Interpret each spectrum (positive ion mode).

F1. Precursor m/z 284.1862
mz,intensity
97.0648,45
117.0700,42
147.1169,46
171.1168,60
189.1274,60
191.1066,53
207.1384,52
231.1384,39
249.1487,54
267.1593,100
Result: Fragments: 267.1593 C15H23O4+, 189.1274 C13H17O+. Likely formula C15H22O4 ([M+NH4]+, ion C15H26NO4+). Retention time: 198 s.

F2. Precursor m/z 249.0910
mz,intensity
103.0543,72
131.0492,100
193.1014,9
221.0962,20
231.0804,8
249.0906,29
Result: Main product ions: 221.0962 C16H13O+, 193.1014 C15H13+, 131.0492 C9H7O+, 103.0543 C8H7+. The ion is C17H13O2+. Retention time: 184 s.

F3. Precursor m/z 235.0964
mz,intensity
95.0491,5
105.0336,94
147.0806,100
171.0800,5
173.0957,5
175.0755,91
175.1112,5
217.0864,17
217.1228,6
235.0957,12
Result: Main product ions: 217.0864 C13H13O3+, 175.0755 C11H11O2+, 147.0806 C10H11O+, 105.0336 C7H5O+. The ion is C13H15O4+. Retention time: 174 s.

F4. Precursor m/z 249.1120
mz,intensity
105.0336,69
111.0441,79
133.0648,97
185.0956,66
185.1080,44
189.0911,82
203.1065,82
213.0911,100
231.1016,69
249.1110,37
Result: Peaks explained: 213.0911 C14H13O2+, 203.1065 C13H15O2+, 189.0911 C12H13O2+, 133.0648 C9H9O+. Likely formula C14H16O4 ([M+H]+, ion C14H17O4+). Retention time: 175 s.

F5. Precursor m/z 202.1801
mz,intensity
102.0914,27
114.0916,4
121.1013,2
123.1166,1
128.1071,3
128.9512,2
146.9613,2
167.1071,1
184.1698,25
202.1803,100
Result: Fragments: 184.1698 C11H22NO+, 123.1166 C9H15+, 121.1013 C9H13+. The ion is C11H24NO2+. Retention time: 174 s.

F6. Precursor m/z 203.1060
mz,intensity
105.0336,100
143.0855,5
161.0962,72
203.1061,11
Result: Peaks explained: 161.0962 C11H13O+, 143.0855 C11H11+, 105.0336 C7H5O+. The ion is C13H15O2+. Retention time: 177 s.

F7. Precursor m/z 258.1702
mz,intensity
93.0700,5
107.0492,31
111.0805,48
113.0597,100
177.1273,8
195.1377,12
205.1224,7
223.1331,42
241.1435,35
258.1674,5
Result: Assigned ions: 241.1435 C13H21O4+, 223.1331 C13H19O3+, 113.0597 C6H9O2+, 111.0805 C7H11O+. The ion is C13H24NO4+. Likely class: Lactones. Retention time: 189 s.

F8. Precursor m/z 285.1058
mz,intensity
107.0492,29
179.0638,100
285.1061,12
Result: Fragments: 179.0638 C9H11N2S+, 107.0492 C7H7O+. Likely formula C16H16N2OS ([M+H]+, ion C16H17N2OS+). Retention time: 183 s.

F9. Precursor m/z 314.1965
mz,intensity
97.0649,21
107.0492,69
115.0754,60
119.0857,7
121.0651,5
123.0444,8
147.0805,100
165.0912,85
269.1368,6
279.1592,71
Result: Peaks explained: 279.1592 C16H23O4+, 165.0912 C10H13O2+, 147.0805 C10H11O+, 107.0492 C7H7O+. Likely formula C16H24O5 ([M+NH4]+, ion C16H28NO5+). Retention time: 194 s.

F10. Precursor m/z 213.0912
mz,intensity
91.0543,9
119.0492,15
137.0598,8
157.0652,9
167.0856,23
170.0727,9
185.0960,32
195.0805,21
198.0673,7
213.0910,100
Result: Fragments: 185.0960 C13H13O+, 167.0856 C13H11+. The ion is C14H13O2+. Retention time: 178 s.

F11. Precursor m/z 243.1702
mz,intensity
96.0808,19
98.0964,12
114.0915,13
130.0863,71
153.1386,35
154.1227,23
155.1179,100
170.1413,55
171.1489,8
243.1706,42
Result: Assigned ions: 155.1179 C8H15N2O+, 154.1227 C9H16NO+, 153.1386 C9H17N2+, 130.0863 C6H12NO2+, 114.0915 C6H12NO+, 96.0808 C6H10N+. The ion is C12H23N2O3+. Retention time: 183 s.

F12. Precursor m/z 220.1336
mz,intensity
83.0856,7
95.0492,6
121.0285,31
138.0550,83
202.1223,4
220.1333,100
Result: Fragment formulas: 138.0550 C7H8NO2+, 121.0285 C7H5O2+. Likely formula C13H17NO2 ([M+H]+, ion C13H18NO2+). Likely class: Benzene and substituted derivatives. Retention time: 200 s.
Structure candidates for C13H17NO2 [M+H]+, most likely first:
N-cyclohexyl-4-hydroxybenzamide, O=C(NC1CCCCC1)c1ccc(O)cc1: 10%
N-cyclohexyl-2-hydroxybenzamide, O=C(NC1CCCCC1)c1ccccc1O: 8%
other: 82%

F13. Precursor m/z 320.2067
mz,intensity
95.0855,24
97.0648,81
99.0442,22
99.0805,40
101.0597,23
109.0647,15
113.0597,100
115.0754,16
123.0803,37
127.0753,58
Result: Peaks explained: 127.0753 C7H11O2+, 113.0597 C6H9O2+, 97.0648 C6H9O+. The ion is C15H30NO6+. Retention time: 182 s.

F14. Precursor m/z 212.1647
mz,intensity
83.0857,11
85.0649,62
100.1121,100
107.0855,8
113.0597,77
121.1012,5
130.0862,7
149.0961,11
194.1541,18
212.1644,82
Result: Fragment formulas: 194.1541 C12H20NO+, 113.0597 C6H9O2+, 100.1121 C6H14N+, 85.0649 C5H9O+. The ion is C12H22NO2+. Retention time: 172 s.

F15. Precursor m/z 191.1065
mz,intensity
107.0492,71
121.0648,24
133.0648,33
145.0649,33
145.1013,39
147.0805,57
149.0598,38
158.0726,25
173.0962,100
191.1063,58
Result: Peaks explained: 173.0962 C12H13O+, 107.0492 C7H7O+. The ion is C12H15O2+. Retention time: 170 s.

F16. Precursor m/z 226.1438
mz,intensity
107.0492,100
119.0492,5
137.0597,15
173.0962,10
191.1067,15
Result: Fragment formulas: 137.0597 C8H9O2+, 107.0492 C7H7O+. The ion is C12H20NO3+. Retention time: 170 s.

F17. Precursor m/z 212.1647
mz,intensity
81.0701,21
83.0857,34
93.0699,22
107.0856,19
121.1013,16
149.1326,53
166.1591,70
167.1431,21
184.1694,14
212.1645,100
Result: The ion is C12H22NO2+. Retention time: 202 s.

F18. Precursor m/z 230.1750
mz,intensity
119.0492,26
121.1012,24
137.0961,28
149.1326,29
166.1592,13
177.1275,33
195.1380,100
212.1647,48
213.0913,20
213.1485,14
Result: Fragment formulas: 212.1647 C12H22NO2+, 195.1380 C12H19O2+, 177.1275 C12H17O+. The ion is C12H24NO3+. Likely class: Lactones. Retention time: 201 s.

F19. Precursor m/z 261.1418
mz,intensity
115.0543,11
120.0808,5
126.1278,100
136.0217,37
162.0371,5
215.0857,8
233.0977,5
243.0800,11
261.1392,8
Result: Peaks explained: 136.0217 C7H6NS+, 126.1278 C8H16N+, 115.0543 C9H7+. Likely formula C15H20N2S ([M+H]+, ion C15H21N2S+). Likely class: Benzothiazoles. Retention time: 183 s.

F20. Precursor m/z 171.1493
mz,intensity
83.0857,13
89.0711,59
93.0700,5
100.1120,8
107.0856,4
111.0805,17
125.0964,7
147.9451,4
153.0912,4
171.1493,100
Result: Fragments: 111.0805 C7H11O+, 89.0711 C3H9N2O+, 83.0857 C6H11+. Likely formula C9H18N2O ([M+H]+, ion C9H19N2O+). Retention time: 177 s.
Structure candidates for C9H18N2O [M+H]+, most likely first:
2-amino-N-cyclohexylpropanamide, CC(N)C(=O)NC1CCCCC1: 8%
3-amino-N-cyclohexylpropanamide, NCCC(=O)NC1CCCCC1: 5%
3-(cyclohexylamino)propanamide, NC(=O)CCNC1CCCCC1: 4%
other: 83%

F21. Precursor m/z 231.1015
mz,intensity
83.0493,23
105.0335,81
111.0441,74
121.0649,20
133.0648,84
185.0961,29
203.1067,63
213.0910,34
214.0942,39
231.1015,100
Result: Main product ions: 133.0648 C9H9O+, 105.0335 C7H5O+. The ion is C14H15O3+. Retention time: 180 s.

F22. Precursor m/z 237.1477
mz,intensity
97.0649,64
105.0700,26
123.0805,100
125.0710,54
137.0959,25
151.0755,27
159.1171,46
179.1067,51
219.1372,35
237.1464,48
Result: Fragments: 179.1067 C11H15O2+, 97.0649 C6H9O+. The ion is C14H21O3+. Retention time: 182 s.

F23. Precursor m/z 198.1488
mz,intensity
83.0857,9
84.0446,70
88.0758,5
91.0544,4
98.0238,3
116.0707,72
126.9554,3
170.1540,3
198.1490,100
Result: The ion is C11H20NO2+. Retention time: 193 s.

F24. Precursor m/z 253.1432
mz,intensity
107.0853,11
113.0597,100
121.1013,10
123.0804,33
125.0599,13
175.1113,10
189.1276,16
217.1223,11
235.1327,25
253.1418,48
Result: Fragments: 235.1327 C14H19O3+, 189.1276 C13H17O+, 113.0597 C6H9O2+. The ion is C14H21O4+. Retention time: 184 s.

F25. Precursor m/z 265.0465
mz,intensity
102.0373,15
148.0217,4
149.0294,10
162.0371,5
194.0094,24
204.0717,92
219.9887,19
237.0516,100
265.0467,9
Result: Assigned ions: 237.0516 C11H13N2S2+, 194.0094 C9H8NS2+. Best ion formula, uncertain: C12H13N2OS2+. Retention time: 193 s.
Structure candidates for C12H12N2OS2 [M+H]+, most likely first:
CN(C)C=C(SC=O)c1nc2ccccc2s1 (in silico): 13%
other: 87%

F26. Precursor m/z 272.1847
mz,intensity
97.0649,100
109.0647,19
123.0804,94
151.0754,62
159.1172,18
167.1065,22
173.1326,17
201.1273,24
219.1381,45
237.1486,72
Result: Peaks explained: 237.1486 C14H21O3+, 219.1381 C14H19O2+, 201.1273 C14H17O+, 167.1065 C10H15O2+, 109.0647 C7H9O+, 97.0649 C6H9O+. Best ion formula, uncertain: C14H26NO4+. Retention time: 178 s.

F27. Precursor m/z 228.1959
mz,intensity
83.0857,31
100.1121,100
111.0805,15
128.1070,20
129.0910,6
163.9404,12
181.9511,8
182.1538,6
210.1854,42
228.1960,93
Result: Fragment formulas: 210.1854 C13H24NO+, 128.1070 C7H14NO+, 100.1121 C6H14N+, 83.0857 C6H11+. Likely formula C13H25NO2 ([M+H]+, ion C13H26NO2+). Retention time: 186 s.

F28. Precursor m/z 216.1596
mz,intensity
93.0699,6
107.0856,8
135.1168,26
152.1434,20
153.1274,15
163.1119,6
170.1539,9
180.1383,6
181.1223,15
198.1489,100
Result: Main product ions: 198.1489 C11H20NO2+, 153.1274 C10H17O+, 152.1434 C10H18N+, 135.1168 C10H15+. Likely formula C11H21NO3 ([M+H]+, ion C11H22NO3+). Retention time: 180 s.
Structure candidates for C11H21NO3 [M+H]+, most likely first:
11-amino-11-oxoundecanoic acid, NC(=O)CCCCCCCCCC(=O)O (in silico): 19%
11-amino-2-oxoundecanoic acid, NCCCCCCCCCC(=O)C(=O)O: 3%
other: 78%

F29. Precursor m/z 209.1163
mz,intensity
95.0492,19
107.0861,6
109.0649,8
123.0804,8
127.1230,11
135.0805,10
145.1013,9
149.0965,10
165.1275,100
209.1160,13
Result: Fragments: 165.1275 C11H17O+, 95.0492 C6H7O+. The ion is C12H17O3+. Retention time: 192 s.

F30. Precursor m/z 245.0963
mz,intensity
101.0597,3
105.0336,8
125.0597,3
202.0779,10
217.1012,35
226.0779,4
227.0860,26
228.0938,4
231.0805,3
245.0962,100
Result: Fragment formulas: 227.0860 C18H11+, 217.1012 C17H13+. The ion is C18H13O+. Retention time: 190 s.

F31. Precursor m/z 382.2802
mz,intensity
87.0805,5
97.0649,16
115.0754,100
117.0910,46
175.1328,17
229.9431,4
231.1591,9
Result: Main product ions: 175.1328 C9H19O3+, 117.0910 C6H13O2+, 115.0754 C6H11O2+, 97.0649 C6H9O+, 87.0805 C5H11O+. Likely formula C18H36O7 ([M+NH4]+, ion C18H40NO7+). Likely class: Organooxygen compounds. Retention time: 195 s.
Structure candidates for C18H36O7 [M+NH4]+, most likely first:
CC(O)COC(C)COC(C)COC(C)COC(C)COCC1CO1 (in silico): 7%
CC(O)COC(C)COCC(C)OCC(C)OCC1COC(C)(C)O1: 4%
CC(=O)COCC(C)OCC(C)OCC(C)OCC(C)OCC(C)O (in silico): 3%
other: 86%

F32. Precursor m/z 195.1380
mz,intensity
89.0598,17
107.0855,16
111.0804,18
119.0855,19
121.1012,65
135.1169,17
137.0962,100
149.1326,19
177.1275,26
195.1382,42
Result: Assigned ions: 177.1275 C12H17O+, 149.1326 C11H17+, 137.0962 C9H13O+, 121.1012 C9H13+, 119.0855 C9H11+, 111.0804 C7H11O+. The ion is C12H19O2+. Retention time: 203 s.

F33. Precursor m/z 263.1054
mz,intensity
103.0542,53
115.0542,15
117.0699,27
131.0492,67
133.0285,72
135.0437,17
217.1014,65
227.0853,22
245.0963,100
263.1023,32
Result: Fragment formulas: 245.0963 C18H13O+, 217.1014 C17H13+, 133.0285 C8H5O2+, 131.0492 C9H7O+, 117.0699 C9H9+, 103.0542 C8H7+. The ion is C18H15O2+. Retention time: 202 s.

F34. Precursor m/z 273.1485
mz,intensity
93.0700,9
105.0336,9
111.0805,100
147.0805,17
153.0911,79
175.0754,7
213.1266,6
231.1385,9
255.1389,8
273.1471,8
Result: Peaks explained: 153.0911 C9H13O2+, 147.0805 C10H11O+, 111.0805 C7H11O+. The ion is C17H21O3+. Likely class: Organooxygen compounds. Retention time: 203 s.

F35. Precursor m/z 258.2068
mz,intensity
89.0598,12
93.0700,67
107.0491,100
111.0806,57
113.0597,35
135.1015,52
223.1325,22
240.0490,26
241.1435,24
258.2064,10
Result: Main product ions: 111.0806 C7H11O+, 107.0491 C7H7O+, 93.0700 C7H9+. Best ion formula, uncertain: C14H28NO3+. Retention time: 203 s.

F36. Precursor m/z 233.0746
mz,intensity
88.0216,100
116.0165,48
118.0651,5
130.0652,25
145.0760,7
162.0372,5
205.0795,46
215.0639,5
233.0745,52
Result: Main product ions: 205.0795 C11H13N2S+, 130.0652 C9H8N+, 116.0165 C4H6NOS+, 88.0216 C3H6NS+. The ion is C12H13N2OS+. Retention time: 177 s.

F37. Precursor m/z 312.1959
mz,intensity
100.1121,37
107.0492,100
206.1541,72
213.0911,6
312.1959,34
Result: Fragments: 213.0911 C14H13O2+, 206.1541 C13H20NO+, 107.0492 C7H7O+, 100.1121 C6H14N+. Likely formula C20H25NO2 ([M+H]+, ion C20H26NO2+). Retention time: 187 s.

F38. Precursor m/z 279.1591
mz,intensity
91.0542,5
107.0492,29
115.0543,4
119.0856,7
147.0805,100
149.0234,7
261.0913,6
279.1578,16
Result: Fragments: 149.0234 C8H5O3+, 147.0805 C10H11O+, 119.0856 C9H11+, 115.0543 C9H7+, 107.0492 C7H7O+, 91.0542 C7H7+. The ion is C16H23O4+. Retention time: 183 s.

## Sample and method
Species: Marinobacter
MS platform: Q Exactive
Preparation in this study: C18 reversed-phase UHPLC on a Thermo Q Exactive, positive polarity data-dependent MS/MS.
Sample metadata: treatment: iron 3 mM
Study: Bacterial inhibitory zone exp 20190118
Tags: bacteria
